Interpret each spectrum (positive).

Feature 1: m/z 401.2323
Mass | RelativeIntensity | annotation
95.0497 | 100 | C6H7O+
153.0183 | 74 | C7H5O4+
81.0706 | 59 | C6H9+
275.2007 | 57 | C18H27O2+
127.0393 | 40 | C6H7O3+
105.0703 | 36 | C8H9+
79.0549 | 31 | C6H7+
93.0704 | 30 | C7H9+
139.0390 | 27 | C7H7O3+
91.0548 | 26 | C7H7+
67.0551 | 25 | C5H7+
95.0862 | 25 | C7H11+
107.0860 | 21 | C8H11+
119.0859 | 20 | C9H11+
ID: Composition C24H33O5+; not identified further. Confidence 1.00. CE 27.5.

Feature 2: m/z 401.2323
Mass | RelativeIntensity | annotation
95.0497 | 100 | C6H7O+
153.0183 | 34 | C7H5O4+
127.0392 | 25 | C6H7O3+
275.2008 | 24 | C18H27O2+
81.0706 | 22 | C6H9+
91.0549 | 19 | C7H7+
105.0705 | 17 | C8H9+
79.0549 | 15 | C6H7+
67.0551 | 14 | C5H7+
95.0862 | 12 | C7H11+
107.0861 | 12 | C8H11+
93.0703 | 12 | C7H9+
119.0857 | 11 | C9H11+
163.1483 | 10 | C12H19+
ID: Composition C24H33O5+; not identified further. Confidence 1.00. CE 27.5.

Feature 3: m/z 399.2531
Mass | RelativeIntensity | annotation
167.0341 | 100 | C8H7O4+
93.0705 | 64 | C7H9+
153.0547 | 60 | C8H9O3+
259.2059 | 48 | C18H27O+
79.0550 | 43 | C6H7+
399.2529 | 42 | C25H35O4+ precursor
107.0860 | 37 | C8H11+
135.1171 | 34 | C10H15+
121.1015 | 31 | C9H13+
81.0706 | 30 | C6H9+
67.0551 | 30 | C5H7+
91.0549 | 27 | C7H7+
95.0861 | 23 | C7H11+
149.1326 | 20 | C11H17+
ID: Composition C25H35O4+; not identified further. Confidence 1.00. CE 27.5.

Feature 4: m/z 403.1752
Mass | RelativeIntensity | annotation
167.0705 | 100 | C9H11O3+
137.0599 | 77 | C8H9O2+
151.0755 | 59 | C9H11O2+
189.0914 | 44 | C12H13O2+
93.0704 | 34 | C7H9+
313.1427 | 34 | 
105.0703 | 30 | C8H9+
79.0550 | 29 | C6H7+
81.0707 | 24 | C6H9+
91.0549 | 23 | C7H7+
253.1227 | 22 | C17H17O2+
95.0862 | 22 | C7H11+
285.1129 | 20 | C17H17O4+
333.1699 | 19 | C19H25O5+
ID: Likely formula C22H26O7 ([M+H]+, ion C22H27O7+). Confidence 0.94. CE 27.5.

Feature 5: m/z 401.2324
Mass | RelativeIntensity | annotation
153.0184 | 100 | C7H5O4+
105.0704 | 79 | C8H9+
91.0548 | 69 | C7H7+
81.0706 | 65 | C6H9+
93.0705 | 60 | C7H9+
79.0549 | 54 | C6H7+
139.0390 | 51 | C7H7O3+
131.0857 | 50 | C10H11+
275.2006 | 48 | C18H27O2+
133.1015 | 48 | C10H13+
67.0550 | 45 | C5H7+
95.0497 | 44 | C6H7O+
145.1013 | 42 | C11H13+
119.0859 | 40 | C9H11+
ID: Likely formula C24H32O5 ([M+H]+, ion C24H33O5+). Confidence 0.79. CE 27.5.

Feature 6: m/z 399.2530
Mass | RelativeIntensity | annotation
167.0341 | 100 | C8H7O4+
399.2539 | 89 | C25H35O4+ precursor
153.0547 | 59 | C8H9O3+
93.0705 | 42 | C7H9+
105.0704 | 41 | C8H9+
133.1013 | 38 | C10H13+
259.2059 | 36 | C18H27O+
79.0550 | 30 | C6H7+
135.1170 | 27 | C10H15+
81.0706 | 26 | C6H9+
107.0860 | 26 | C8H11+
91.0548 | 26 | C7H7+
67.0551 | 23 | C5H7+
121.1015 | 22 | C9H13+
ID: Composition C25H35O4+; not identified further. Confidence 1.00. CE 27.5.

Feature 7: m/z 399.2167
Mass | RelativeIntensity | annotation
153.0183 | 100 | C7H5O4+
381.2057 | 32 | C24H29O4+
105.0704 | 16 | C8H9+
133.1014 | 15 | C10H13+
93.0705 | 14 | C7H9+
213.1638 | 13 | C16H21+
79.0549 | 11 | C6H7+
91.0548 | 11 | C7H7+
153.0545 | 10 | C8H9O3+
107.0861 | 10 | C8H11+
119.0858 | 9 | C9H11+
167.0341 | 9 | C8H7O4+
121.1014 | 9 | C9H13+
95.0860 | 9 | C7H11+
ID: Composition C24H31O5+; not identified further. Confidence 1.00. CE 27.5.

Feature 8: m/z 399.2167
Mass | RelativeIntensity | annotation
153.0184 | 100 | C7H5O4+
131.0858 | 81 | C10H11+
95.0497 | 72 | C6H7O+
91.0548 | 69 | C7H7+
273.1850 | 61 | C18H25O2+
79.0550 | 53 | C6H7+
105.0703 | 52 | C8H9+
93.0705 | 51 | C7H9+
399.2171 | 51 | C24H31O5+ precursor
139.0390 | 45 | C7H7O3+
81.0706 | 44 | C6H9+
67.0551 | 42 | C5H7+
117.0703 | 41 | C9H9+
143.0857 | 41 | C11H11+
ID: Composition C24H31O5+; not identified further. Confidence 1.00. CE 27.5.

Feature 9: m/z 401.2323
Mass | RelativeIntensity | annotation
153.0183 | 100 | C7H5O4+
181.0497 | 46 | C9H9O4+
79.0549 | 18 | C6H7+
93.0705 | 18 | C7H9+
81.0706 | 11 | C6H9+
383.2218 | 11 | C24H31O4+
67.0551 | 11 | C5H7+
121.1015 | 10 | C9H13+
127.0392 | 10 | C6H7O3+
91.0549 | 9 | C7H7+
95.0861 | 8 | C7H11+
105.0703 | 6 | C8H9+
107.0859 | 5 | C8H11+
55.0551 | 5 | C4H7+
ID: Composition C24H33O5+; not identified further. Confidence 1.00. CE 27.5.

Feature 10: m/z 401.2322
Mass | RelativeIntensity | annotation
105.0703 | 100 | C8H9+
91.0548 | 99 | C7H7+
119.0859 | 72 | C9H11+
247.1694 | 67 | C16H23O2+
155.0703 | 66 | C8H11O3+
79.0549 | 57 | C6H7+
67.0551 | 53 | C5H7+
131.0857 | 52 | C10H11+
81.0706 | 50 | C6H9+
93.0705 | 48 | C7H9+
167.0704 | 39 | C9H11O3+
95.0861 | 33 | C7H11+
181.0497 | 33 | C9H9O4+
107.0859 | 31 | C8H11+
ID: Likely formula C24H32O5 ([M+H]+, ion C24H33O5+). Confidence 0.84. CE 27.5.

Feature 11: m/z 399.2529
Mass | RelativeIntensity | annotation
167.0341 | 100 | C8H7O4+
153.0547 | 63 | C8H9O3+
93.0705 | 61 | C7H9+
399.2532 | 54 | C25H35O4+ precursor
259.2057 | 54 | C18H27O+
79.0549 | 48 | C6H7+
107.0859 | 42 | C8H11+
135.1170 | 39 | C10H15+
121.1014 | 30 | C9H13+
81.0706 | 30 | C6H9+
67.0550 | 30 | C5H7+
95.0861 | 24 | C7H11+
91.0548 | 24 | C7H7+
105.0703 | 22 | C8H9+
ID: Composition C25H35O4+; not identified further. Confidence 1.00. CE 27.5.

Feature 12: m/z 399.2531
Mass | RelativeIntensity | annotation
91.0548 | 100 | C7H7+
381.2423 | 78 | C25H33O3+
93.0705 | 70 | C7H9+
169.0862 | 64 | C9H13O3+
399.2530 | 58 | C25H35O4+ precursor
195.0654 | 42 | C10H11O4+
79.0549 | 39 | C6H7+
107.0860 | 38 | C8H11+
81.0706 | 37 | C6H9+
135.1168 | 31 | C10H15+
92.0581 | 30 | 
121.1015 | 28 | C9H13+
105.0703 | 26 | C8H9+
95.0862 | 25 | C7H11+
ID: Composition C25H35O4+; not identified further. Confidence 0.96. CE 27.5.

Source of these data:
Species named by the depositors: Syzygium hancei
Instrument: Q Exactive
Project: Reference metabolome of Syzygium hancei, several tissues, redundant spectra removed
